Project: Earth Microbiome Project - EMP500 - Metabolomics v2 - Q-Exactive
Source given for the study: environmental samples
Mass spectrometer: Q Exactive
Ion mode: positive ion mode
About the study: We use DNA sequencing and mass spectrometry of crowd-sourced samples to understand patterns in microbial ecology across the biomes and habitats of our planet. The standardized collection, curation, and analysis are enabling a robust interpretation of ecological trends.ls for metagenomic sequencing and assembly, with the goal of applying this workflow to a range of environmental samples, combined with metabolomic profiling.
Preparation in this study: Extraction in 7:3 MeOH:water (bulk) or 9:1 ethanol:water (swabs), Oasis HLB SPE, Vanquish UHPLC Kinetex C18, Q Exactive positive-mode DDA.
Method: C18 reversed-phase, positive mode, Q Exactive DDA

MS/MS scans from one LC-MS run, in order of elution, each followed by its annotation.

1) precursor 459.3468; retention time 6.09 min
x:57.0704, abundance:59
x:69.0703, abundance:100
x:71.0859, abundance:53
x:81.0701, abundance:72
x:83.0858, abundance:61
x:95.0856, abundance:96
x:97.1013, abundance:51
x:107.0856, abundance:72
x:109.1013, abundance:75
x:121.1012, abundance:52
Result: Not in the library, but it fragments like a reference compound (C=C(C)C1CCC2(C(=O)O)CCC3(C)C(CCC4C5(C)CCC(=O)C(C)(C)C5C(O)CC43C)C12) offset by -12.0000 = -C. Likely C29H46O4, observed as [M+H]+. The formula is firmer than the structure.
Peak assignments: m/z 57.0704 C4H9+; m/z 69.0703 C5H9+; m/z 71.0859 C5H11+; m/z 81.0701 C6H9+; m/z 83.0858 C6H11+; m/z 95.0856 C7H11+; m/z 97.1013 C7H13+; m/z 107.0856 C8H11+; m/z 109.1013 C8H13+

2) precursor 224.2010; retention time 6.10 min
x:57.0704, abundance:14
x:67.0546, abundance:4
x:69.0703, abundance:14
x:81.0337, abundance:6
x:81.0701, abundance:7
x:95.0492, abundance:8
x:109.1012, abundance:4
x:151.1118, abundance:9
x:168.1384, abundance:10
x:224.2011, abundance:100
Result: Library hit: Pellitorine; C14H25NO; [M+H]+; CCCCCC=CC=CC(O)=NCC(C)C.
Peak assignments: m/z 57.0704 C4H9+; m/z 67.0546 C5H7+; m/z 69.0703 C5H9+; m/z 81.0337 C5H5O+; m/z 81.0701 C6H9+; m/z 95.0492 C6H7O+; m/z 109.1012 C8H13+; m/z 151.1118 C10H15O+ (loss of C4H11N); m/z 168.1384 C10H18NO+ (loss of C4H8); m/z 224.2011 C14H26NO+ (precursor)

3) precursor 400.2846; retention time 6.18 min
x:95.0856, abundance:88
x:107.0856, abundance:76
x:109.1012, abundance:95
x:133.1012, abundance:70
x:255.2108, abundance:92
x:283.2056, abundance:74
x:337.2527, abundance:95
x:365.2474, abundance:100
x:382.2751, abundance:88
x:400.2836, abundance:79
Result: Ion formula C25H38NO3+; adduct and structure open. Confidence 0.99.
Peak assignments: m/z 95.0856 C7H11+; m/z 107.0856 C8H11+; m/z 109.1012 C8H13+; m/z 255.2108 C19H27+; m/z 283.2056 C20H27O+; m/z 337.2527 C24H33O+ (loss of CH5NO2); m/z 365.2474 C25H33O2+ (loss of H2O + NH3); m/z 382.2751 C25H36NO2+ (loss of H2O); m/z 400.2836 C25H38NO3+ (precursor)

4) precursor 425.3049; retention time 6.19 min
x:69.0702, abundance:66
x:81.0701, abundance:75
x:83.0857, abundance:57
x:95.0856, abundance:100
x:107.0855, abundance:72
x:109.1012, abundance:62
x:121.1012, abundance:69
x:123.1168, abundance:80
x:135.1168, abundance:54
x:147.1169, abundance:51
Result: No annotation.

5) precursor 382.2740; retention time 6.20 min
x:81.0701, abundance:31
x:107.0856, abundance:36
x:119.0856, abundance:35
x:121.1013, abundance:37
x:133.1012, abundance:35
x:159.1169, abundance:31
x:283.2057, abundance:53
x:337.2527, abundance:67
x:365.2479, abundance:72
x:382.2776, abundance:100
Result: Unassigned.
